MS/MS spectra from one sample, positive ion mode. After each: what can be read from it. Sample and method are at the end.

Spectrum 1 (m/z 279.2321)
(279.232, 100) [C18H31O2+ precursor]|(261.221, 19) [C18H29O+ (loss of H2O)]|(243.211, 11) [C18H27+ (loss of 2 H2O)]|(177.127, 6) [C12H17O+]|(173.133, 10)|(163.112, 6) [C11H15O+]|(159.117, 6)|(153.127, 9) [C10H17O+]|(151.148, 7) [C11H19+]|(151.112, 9) [C10H15O+]|(149.132, 14) [C11H17+]|(147.117, 8) [C11H15+]|(145.101, 6) [C11H13+]|(137.132, 13) [C10H17+]|(135.117, 26) [C10H15+]|(133.101, 28) [C10H13+]|(131.086, 8) [C10H11+]|(123.117, 19) [C9H15+]|(121.101, 21) [C9H13+]|(119.085, 5) [C9H11+]|(113.096, 35) [C7H13O+]|(109.101, 42) [C8H13+]|(107.086, 22) [C8H11+]|(97.101, 8) [C7H13+]|(97.065, 8) [C6H9O+]|(95.086, 75) [C7H11+]|(93.070, 17) [C7H9+]|(91.054, 11) [C7H7+]|(85.101, 42) [C6H13+]|(83.086, 14) [C6H11+]|(81.070, 79) [C6H9+]|(79.054, 12) [C6H7+]|(69.070, 23) [C5H9+]|(67.055, 54) [C5H7+]|(57.070, 16) [C4H9+]|(55.055, 9) [C4H7+]
Annotation: Ion formula C18H31O2+; adduct and structure open. Likely class: Fatty Acyls. (p = 1.00). Elutes at 10.7 min.

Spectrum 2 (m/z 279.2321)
(279.232, 60) [C18H31O2+ precursor]|(261.222, 11) [C18H29O+ (loss of H2O)]|(261.186, 14)|(195.138, 6) [C12H19O2+ (loss of C6H12)]|(187.149, 8)|(173.133, 11)|(163.112, 7) [C11H15O+]|(161.133, 7) [C12H17+]|(159.117, 7)|(149.133, 10) [C11H17+]|(149.097, 9) [C10H13O+]|(149.024, 6)|(147.117, 9) [C11H15+]|(145.101, 6) [C11H13+]|(137.133, 15) [C10H17+]|(135.117, 12) [C10H15+]|(133.102, 13) [C10H13+]|(131.086, 11) [C10H11+]|(123.117, 29) [C9H15+]|(123.081, 6) [C8H11O+]|(121.101, 14) [C9H13+]|(119.086, 7) [C9H11+]|(109.101, 43) [C8H13+]|(107.086, 18) [C8H11+]|(105.070, 10) [C8H9+]|(101.060, 7) [C5H9O2+]|(99.081, 9) [C6H11O+]|(97.101, 6) [C7H13+]|(95.086, 79) [C7H11+]|(93.070, 18) [C7H9+]|(81.070, 100) [C6H9+]|(79.054, 9) [C6H7+]|(71.086, 9) [C5H11+]|(69.070, 9) [C5H9+]|(67.055, 64) [C5H7+]|(55.055, 6) [C4H7+]
Annotation: Ion formula C18H31O2+; adduct and structure open. Likely class: Fatty Acyls. (p = 1.00). Elutes at 10.5 min.

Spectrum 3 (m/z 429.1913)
(147.065, 9) [C6H11O4+]|(135.080, 6) [C9H11O+]|(133.065, 100) [C9H9O+]|(129.055, 8) [C6H9O3+]|(119.086, 69) [C9H11+]|(83.050, 4) [C5H7O+]|(81.034, 6) [C5H5O+]|(69.034, 18) [C4H5O+]
Annotation: Ion formula C24H29O7+; adduct and structure open. (p = 0.94). Elutes at 10.6 min.

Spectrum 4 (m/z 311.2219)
(311.221, 8) [C18H31O4+ precursor]|(293.212, 11) [C18H29O3+ (loss of H2O)]|(293.175, 8)|(275.201, 10) [C18H27O2+ (loss of 2 H2O)]|(255.123, 18)|(237.112, 88)|(209.117, 100) [C12H17O3+]|(191.107, 4)|(181.049, 5)|(163.112, 5) [C11H15O+]|(153.055, 9) [C8H9O3+]|(129.055, 6) [C6H9O3+]|(111.044, 5) [C6H7O2+]|(109.102, 4) [C8H13+]|(107.086, 5) [C8H11+]|(101.060, 5) [C5H9O2+]|(95.086, 5) [C7H11+]|(93.070, 7) [C7H9+]|(81.070, 7) [C6H9+]|(67.055, 6) [C5H7+]|(57.070, 15) [C4H9+]
Annotation: Ion formula C18H31O4+; adduct and structure open. (p = 0.99). Elutes at 10.8 min.

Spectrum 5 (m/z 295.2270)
(295.227, 37) [C18H31O3+ precursor]|(277.217, 100) [C18H29O2+ (loss of H2O)]|(277.181, 35)|(259.205, 28) [C18H27O+ (loss of 2 H2O)]|(231.175, 19) [C16H23O+ (loss of C2H8O2)]|(161.133, 15) [C12H17+]|(151.112, 13) [C10H15O+]|(147.117, 21) [C11H15+]|(147.065, 18)|(145.102, 14) [C11H13+]|(137.096, 13) [C9H13O+]|(137.060, 77) [C8H9O2+]|(135.117, 46) [C10H15+]|(133.101, 16) [C10H13+]|(133.065, 14) [C9H9O+]|(125.096, 20) [C8H13O+]|(123.117, 15) [C9H15+]|(123.081, 21) [C8H11O+]|(121.101, 38) [C9H13+]|(119.086, 19) [C9H11+]|(111.044, 15) [C6H7O2+]|(109.101, 34) [C8H13+]|(107.086, 42) [C8H11+]|(105.070, 14) [C8H9+]|(99.081, 14) [C6H11O+]|(97.102, 13) [C7H13+]|(97.065, 13) [C6H9O+]|(95.086, 37) [C7H11+]|(93.070, 36) [C7H9+]|(83.086, 19) [C6H11+]|(81.070, 46) [C6H9+]|(79.055, 15) [C6H7+]|(69.070, 16) [C5H9+]|(69.034, 29) [C4H5O+]|(67.055, 32) [C5H7+]|(57.034, 14) [C3H5O+]
Annotation: Ion formula C18H31O3+; adduct and structure open. (p = 1.00). Elutes at 10.5 min.

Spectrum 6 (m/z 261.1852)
(261.185, 100) [C17H25O2+ precursor]|(243.211, 6)|(243.174, 22) [C17H23O+ (loss of H2O)]|(225.164, 8) [C17H21+ (loss of 2 H2O)]|(215.180, 9) [C16H23+ (loss of CH2O2)]|(205.122, 6) [C13H17O2+ (loss of C4H8)]|(201.164, 34) [C15H21+ (loss of C2H4O2)]|(201.128, 8) [C14H17O+ (loss of C3H8O)]|(199.148, 8) [C15H19+ (loss of C2H6O2)]|(187.112, 14) [C13H15O+ (loss of C4H10O)]|(183.117, 6) [C14H15+ (loss of C3H10O2)]|(177.128, 7) [C12H17O+ (loss of C5H8O)]|(173.097, 9) [C12H13O+ (loss of C5H12O)]|(169.102, 13)|(163.112, 8) [C11H15O+ (loss of C6H10O)]|(161.134, 6)|(159.117, 11) [C12H15+]|(147.117, 9) [C11H15+]|(147.081, 23) [C10H11O+]|(145.101, 24) [C11H13+]|(143.086, 10) [C11H11+]|(133.101, 11) [C10H13+]|(131.086, 21) [C10H11+]|(129.070, 6) [C10H9+]|(121.101, 5) [C9H13+]|(119.086, 9) [C9H11+]|(117.070, 11) [C9H9+]|(109.101, 8) [C8H13+]|(105.070, 12) [C8H9+]|(95.086, 11) [C7H11+]|(93.070, 10) [C7H9+]|(91.054, 12) [C7H7+]|(81.070, 11) [C6H9+]|(71.086, 10) [C5H11+]|(71.049, 5) [C4H7O+]|(67.055, 11) [C5H7+]
Annotation: Level 4: C17H25O2+. Elutes at 10.8 min.

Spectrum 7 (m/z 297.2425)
(279.232, 53) [C18H31O2+ (loss of H2O)]|(261.221, 9) [C18H29O+ (loss of 2 H2O)]|(243.212, 6) [C18H27+ (loss of 3 H2O)]|(179.143, 4) [C12H19O+]|(173.132, 6)|(161.133, 7) [C12H17+]|(149.133, 5) [C11H17+]|(147.117, 9) [C11H15+]|(145.101, 5) [C11H13+]|(139.112, 5) [C9H15O+]|(137.132, 7) [C10H17+]|(135.117, 12) [C10H15+]|(133.102, 6) [C10H13+]|(133.065, 100) [C9H9O+]|(123.117, 14) [C9H15+]|(121.101, 13) [C9H13+]|(119.086, 6) [C9H11+]|(109.101, 25) [C8H13+]|(107.086, 11) [C8H11+]|(105.070, 5) [C8H9+]|(99.080, 8) [C6H11O+]|(97.101, 7) [C7H13+]|(97.065, 5) [C6H9O+]|(95.086, 43) [C7H11+]|(93.070, 12) [C7H9+]|(85.065, 13) [C5H9O+]|(83.086, 7) [C6H11+]|(83.049, 4) [C5H7O+]|(81.070, 45) [C6H9+]|(79.054, 6) [C6H7+]|(71.086, 7) [C5H11+]|(69.070, 10) [C5H9+]|(69.034, 5) [C4H5O+]|(67.055, 29) [C5H7+]|(57.070, 13) [C4H9+]|(55.055, 6) [C4H7+]
Annotation: Ion formula C18H33O3+; adduct and structure open. (p = 1.00). Elutes at 10.6 min.

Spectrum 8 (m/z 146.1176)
(146.118, 100) [C7H16NO2+ precursor]|(87.044, 60) [C4H7O2+ (loss of C3H9N)]|(60.081, 39) [C3H10N+ (loss of C4H6O2)]
Annotation: Ion formula C7H16NO2+; adduct and structure open. (p = 1.00). Elutes at 10.6 min.

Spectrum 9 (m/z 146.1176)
(146.118, 100) [C7H16NO2+ precursor]|(87.044, 65) [C4H7O2+ (loss of C3H9N)]|(60.081, 33) [C3H10N+ (loss of C4H6O2)]
Annotation: Ion formula C7H16NO2+; adduct and structure open. (p = 1.00). Elutes at 10.8 min.

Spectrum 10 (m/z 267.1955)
(267.196, 90) [C16H27O3+ precursor]|(249.185, 100) [C16H25O2+ (loss of H2O)]|(231.175, 7) [C16H23O+ (loss of 2 H2O)]|(189.164, 6)|(169.086, 7)|(149.133, 7) [C11H17+]|(147.117, 10) [C11H15+]|(137.096, 10) [C9H13O+]|(135.117, 12) [C10H15+]|(135.080, 7) [C9H11O+]|(133.101, 23) [C10H13+]|(123.117, 10) [C9H15+]|(123.081, 16) [C8H11O+]|(121.101, 15) [C9H13+]|(119.085, 12) [C9H11+]|(111.081, 11) [C7H11O+]|(109.101, 16) [C8H13+]|(109.065, 32) [C7H9O+]|(107.086, 21) [C8H11+]|(107.049, 6) [C7H7O+]|(105.070, 11) [C8H9+]|(97.065, 12) [C6H9O+]|(95.086, 27) [C7H11+]|(93.070, 15) [C7H9+]|(91.054, 10) [C7H7+]|(85.065, 6)|(83.086, 8) [C6H11+]|(83.049, 8) [C5H7O+]|(81.070, 30) [C6H9+]|(79.055, 11) [C6H7+]|(71.086, 8) [C5H11+]|(71.050, 7) [C4H7O+]|(69.070, 14) [C5H9+]|(67.055, 18) [C5H7+]|(57.070, 13) [C4H9+]|(57.034, 14)
Annotation: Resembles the [M+H-2H2O]+ spectrum of FA 18:2;O3 (m/z 293.2111); the precursor differs by -C2H2. That gives C16H27O3+. The scaffold is a hypothesis. Elutes at 10.8 min.

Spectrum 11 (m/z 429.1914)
(149.060, 7) [C9H9O2+]|(147.065, 14) [C6H11O4+]|(135.081, 9) [C9H11O+]|(133.065, 35) [C9H9O+]|(129.055, 7) [C6H9O3+]|(119.086, 100) [C9H11+]|(111.044, 5) [C6H7O2+]|(107.086, 4) [C8H11+]|(83.049, 5) [C5H7O+]|(69.034, 24) [C4H5O+]
Annotation: Ion formula C24H29O7+; adduct and structure open. (p = 0.94). Elutes at 10.5 min.

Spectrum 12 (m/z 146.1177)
(146.118, 100) [C7H16NO2+ precursor]|(87.044, 62) [C4H7O2+ (loss of C3H9N)]|(60.081, 38) [C3H10N+ (loss of C4H6O2)]
Annotation: Ion formula C7H16NO2+; adduct and structure open. (p = 1.00). Elutes at 10.5 min.
Possible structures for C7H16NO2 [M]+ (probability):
- Deoxycarnitine, C[N+](C)(C)CCCC(=O)O, p=21%
- Acetylcholine, CC(=O)OCC[N+](C)(C)C, p=21%
- other, p=58%

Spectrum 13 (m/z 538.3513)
(520.339, 14) [C26H51NO7P+ (loss of H2O)]|(184.073, 100) [C5H15NO4P+]|(125.000, 5) [C2H6O4P+]|(104.107, 97) [C5H14NO+]|(86.097, 21) [C5H12N+]|(60.081, 8) [C3H10N+]
Annotation: Lipid LPC 18:1;O (C26H52NO8P, [M+H]+); chains and positions are not fixed. (p = 0.91). Elutes at 10.6 min.

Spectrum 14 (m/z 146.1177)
(146.118, 100) [C7H16NO2+ precursor]|(87.044, 64) [C4H7O2+ (loss of C3H9N)]|(60.081, 35) [C3H10N+ (loss of C4H6O2)]
Annotation: Ion formula C7H16NO2+; adduct and structure open. (p = 1.00). Elutes at 10.9 min.

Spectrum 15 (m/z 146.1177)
(146.118, 100) [C7H16NO2+ precursor]|(87.044, 58) [C4H7O2+ (loss of C3H9N)]|(60.081, 31) [C3H10N+ (loss of C4H6O2)]
Annotation: Ion formula C7H16NO2+; adduct and structure open. (p = 1.00). Elutes at 10.7 min.

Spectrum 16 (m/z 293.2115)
(277.216, 52)|(259.206, 13)|(241.195, 8)|(173.133, 7) [C13H17+]|(171.117, 6)|(161.133, 7) [C12H17+]|(159.117, 8) [C12H15+]|(151.112, 6) [C10H15O+]|(149.133, 11) [C11H17+]|(149.023, 100)|(147.117, 11) [C11H15+]|(137.096, 6) [C9H13O+]|(135.117, 20) [C10H15+]|(133.101, 16) [C10H13+]|(131.086, 6) [C10H11+]|(125.096, 9) [C8H13O+]|(123.080, 9) [C8H11O+]|(121.101, 17) [C9H13+]|(119.086, 12) [C9H11+]|(109.101, 20) [C8H13+]|(107.086, 19) [C8H11+]|(105.070, 6) [C8H9+]|(99.080, 9) [C6H11O+]|(97.101, 8) [C7H13+]|(95.086, 22) [C7H11+]|(93.070, 21) [C7H9+]|(91.054, 7) [C7H7+]|(83.086, 9) [C6H11+]|(81.070, 31) [C6H9+]|(79.055, 11) [C6H7+]|(71.086, 9) [C5H11+]|(71.049, 7) [C4H7O+]|(69.070, 9) [C5H9+]|(67.055, 21) [C5H7+]|(57.070, 25) [C4H9+]|(55.055, 10) [C4H7+]
Annotation: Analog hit: FA 18:2;O | [M+H-H2O]+ | delta +13.9793 | +O -H2. That gives C18H29O3+. Likely change: CH2 oxidized to a carbonyl. Treat the relationship as a lead only. Elutes at 10.8 min.

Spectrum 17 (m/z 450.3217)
(414.301, 100) [C26H40NO3+ (loss of 2 H2O)]|(400.254, 5)|(364.957, 6)|(339.270, 28) [C24H35O+]|(321.259, 21) [C24H33+]|(215.179, 15) [C16H23+]|(211.148, 6) [C16H19+]|(201.164, 22) [C15H21+]|(189.164, 10) [C14H21+]|(185.133, 8) [C14H17+]|(177.128, 12) [C12H17O+]|(175.148, 14) [C13H19+]|(163.148, 6) [C12H19+]|(161.133, 8) [C12H17+]|(159.117, 7) [C12H15+]|(158.082, 20) [C7H12NO3+ from *C(C)CCC(=O)NCC(=O)O]|(149.133, 7) [C11H17+]|(147.117, 12) [C11H15+]|(135.117, 11) [C10H15+]|(121.101, 6) [C9H13+]|(107.086, 11) [C8H11+]|(105.070, 6) [C8H9+]|(97.065, 5)|(95.086, 9) [C7H11+]|(85.065, 6) [C5H9O+]|(81.070, 11) [C6H9+]|(76.040, 34) [C2H6NO2+]
Annotation: [M+H]+, C26H43NO5, CC(CCC(=O)NCC(=O)O)C1CCC2C3C(O)CC4CC(O)CCC4(C)C3CCC12C, Glycoursodeoxycholic acid [level 2]. Elutes at 10.5 min.

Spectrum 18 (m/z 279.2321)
(279.233, 68) [C18H31O2+ precursor]|(261.222, 24) [C18H29O+ (loss of H2O)]|(261.186, 9)|(243.212, 9) [C18H27+ (loss of 2 H2O)]|(233.227, 9) [C17H29+ (loss of CH2O2)]|(177.128, 8) [C12H17O+]|(163.112, 15) [C11H15O+]|(159.118, 9)|(151.112, 8) [C10H15O+]|(149.133, 15) [C11H17+]|(149.097, 7) [C10H13O+]|(149.024, 7)|(147.118, 8) [C11H15+]|(145.102, 10) [C11H13+]|(137.133, 10) [C10H17+]|(135.117, 31) [C10H15+]|(133.102, 10) [C10H13+]|(133.065, 10) [C9H9O+]|(131.086, 11) [C10H11+]|(127.112, 50) [C8H15O+]|(123.117, 12) [C9H15+]|(121.101, 24) [C9H13+]|(119.086, 15) [C9H11+]|(109.101, 41) [C8H13+]|(107.086, 25) [C8H11+]|(95.086, 51) [C7H11+]|(93.070, 27) [C7H9+]|(91.055, 9) [C7H7+]|(83.086, 15) [C6H11+]|(81.070, 59) [C6H9+]|(79.054, 15) [C6H7+]|(71.086, 12) [C5H11+]|(69.070, 15) [C5H9+]|(67.055, 49) [C5H7+]|(57.070, 100) [C4H9+]|(55.055, 9) [C4H7+]
Annotation: Ion formula C18H31O2+; adduct and structure open. (p = 1.00). Elutes at 10.8 min.

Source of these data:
Source given for the study: 818|Bacteroides thetaiotaomicron
Mass spectrometer: Q Exactive
Run details: extract: C18 SPE, methanol-water (1:1); method: C18 reverse phase, positive mode, Q Exactive; medium: PSB; treatment: Beef extract; time: 0 h
Project: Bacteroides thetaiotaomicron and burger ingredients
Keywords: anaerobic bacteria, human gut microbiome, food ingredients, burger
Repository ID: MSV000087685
